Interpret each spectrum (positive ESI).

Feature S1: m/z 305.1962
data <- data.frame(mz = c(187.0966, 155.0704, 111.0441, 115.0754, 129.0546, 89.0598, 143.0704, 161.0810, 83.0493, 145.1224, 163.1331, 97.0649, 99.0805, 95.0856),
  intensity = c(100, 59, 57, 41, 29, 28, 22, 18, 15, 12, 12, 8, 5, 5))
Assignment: C15H29O6+; most likely C15H28O6 as [M+H]+. No structure assigned. Observed at 569 s.

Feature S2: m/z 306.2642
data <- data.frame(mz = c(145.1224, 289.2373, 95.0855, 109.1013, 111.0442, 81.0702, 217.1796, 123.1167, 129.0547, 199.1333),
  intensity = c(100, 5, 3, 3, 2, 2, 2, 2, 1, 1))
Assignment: Best ion formula, uncertain: C16H36NO4+. Observed at 569 s.

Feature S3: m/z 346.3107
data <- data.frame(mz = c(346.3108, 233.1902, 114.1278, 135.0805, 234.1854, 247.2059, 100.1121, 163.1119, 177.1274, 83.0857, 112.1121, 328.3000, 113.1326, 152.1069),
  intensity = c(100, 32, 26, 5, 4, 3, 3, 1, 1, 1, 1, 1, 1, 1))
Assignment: C23H40NO+; most likely C23H39NO as [M+H]+. No structure assigned. Observed at 570 s.

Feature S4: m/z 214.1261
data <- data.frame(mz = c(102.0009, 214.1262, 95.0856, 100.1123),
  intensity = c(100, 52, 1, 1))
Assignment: [M+H]+ of C11H19NOS: Octhilinone, CCCCCCCCn1sccc1=O. Observed at 570 s.
Possible structures for C11H19NOS [M+H]+ (probability): Octhilinone, CCCCCCCCn1sccc1=O 94% | other 6%

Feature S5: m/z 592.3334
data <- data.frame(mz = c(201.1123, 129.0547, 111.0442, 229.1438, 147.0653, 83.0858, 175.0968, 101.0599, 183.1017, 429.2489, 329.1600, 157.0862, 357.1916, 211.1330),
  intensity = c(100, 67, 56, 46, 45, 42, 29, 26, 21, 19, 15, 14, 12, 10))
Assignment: C28H50NO12+; most likely C28H46O12 as [M+NH4]+. No structure assigned. Observed at 571 s.
Possible structures for C28H46O12 [M+NH4]+ (probability): O=C(O)CCCCCCC(=O)OCCCCOC(=O)CCCCC(=O)OCCCCOC(=O)CCCCC(=O)O (in silico) 8% | O=C(O)CCCCC(=O)OCCCCOC(=O)CCCCCCC(=O)OCCCCOC(=O)CCCCC(=O)O (in silico) 3% | other 89%

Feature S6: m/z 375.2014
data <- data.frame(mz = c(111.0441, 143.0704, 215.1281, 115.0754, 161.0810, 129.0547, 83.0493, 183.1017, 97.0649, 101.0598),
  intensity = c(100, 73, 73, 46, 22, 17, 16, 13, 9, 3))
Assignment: Ion formula C18H31O8+; adduct and structure open. Observed at 572 s.

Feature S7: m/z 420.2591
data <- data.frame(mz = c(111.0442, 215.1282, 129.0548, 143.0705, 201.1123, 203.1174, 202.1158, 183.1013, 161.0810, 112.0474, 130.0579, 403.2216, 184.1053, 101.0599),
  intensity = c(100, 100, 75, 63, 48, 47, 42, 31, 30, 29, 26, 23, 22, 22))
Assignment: C20H38NO8+; most likely C20H34O8 as [M+NH4]+. No structure assigned. Observed at 572 s.

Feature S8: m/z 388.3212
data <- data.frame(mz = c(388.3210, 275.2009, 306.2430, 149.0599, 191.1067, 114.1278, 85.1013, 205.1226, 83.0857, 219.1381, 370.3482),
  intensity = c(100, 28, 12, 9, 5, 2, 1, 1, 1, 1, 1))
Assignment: Ion formula C25H42NO2+; adduct and structure open. Observed at 584 s.

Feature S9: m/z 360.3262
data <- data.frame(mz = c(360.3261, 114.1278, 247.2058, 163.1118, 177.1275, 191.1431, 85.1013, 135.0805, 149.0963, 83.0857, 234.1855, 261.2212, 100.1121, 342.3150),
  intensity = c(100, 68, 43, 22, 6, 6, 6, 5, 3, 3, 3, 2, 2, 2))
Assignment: C24H42NO+; most likely C24H41NO as [M+H]+. No structure assigned. Observed at 586 s.

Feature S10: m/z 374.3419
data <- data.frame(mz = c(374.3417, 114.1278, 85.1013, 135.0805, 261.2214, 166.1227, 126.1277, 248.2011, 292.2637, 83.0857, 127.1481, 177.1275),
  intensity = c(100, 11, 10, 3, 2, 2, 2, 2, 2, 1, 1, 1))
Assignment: C25H44NO+; most likely C25H43NO as [M+H]+. No structure assigned. Observed at 589 s.

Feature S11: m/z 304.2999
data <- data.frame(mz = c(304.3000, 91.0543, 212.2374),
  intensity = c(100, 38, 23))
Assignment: [M]+ of C21H38N: Benzododecinium, CCCCCCCCCCCC[N+](C)(C)Cc1ccccc1, or an isomer much like it. Observed at 590 s.
Possible structures for C21H38N [M]+ (probability): Benzododecinium, CCCCCCCCCCCC[N+](C)(C)Cc1ccccc1 97% | other 3%

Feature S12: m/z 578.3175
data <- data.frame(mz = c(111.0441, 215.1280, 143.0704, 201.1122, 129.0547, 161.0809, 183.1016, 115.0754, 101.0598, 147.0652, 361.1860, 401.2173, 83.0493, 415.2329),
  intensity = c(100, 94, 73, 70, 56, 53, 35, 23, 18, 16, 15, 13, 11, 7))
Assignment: C27H48NO12+; most likely C27H44O12 as [M+NH4]+. No structure assigned. Observed at 591 s.
Possible structures for C27H44O12 [M+NH4]+ (probability): COC(=O)CCCCC(=O)OCCCCOC(=O)CCCCC(=O)OCCCCOC(=O)CCCCC(=O)O (in silico) 15% | other 85%

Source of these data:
Source given for the study: environmental samples
Mass spectrometer: Q Exactive
Study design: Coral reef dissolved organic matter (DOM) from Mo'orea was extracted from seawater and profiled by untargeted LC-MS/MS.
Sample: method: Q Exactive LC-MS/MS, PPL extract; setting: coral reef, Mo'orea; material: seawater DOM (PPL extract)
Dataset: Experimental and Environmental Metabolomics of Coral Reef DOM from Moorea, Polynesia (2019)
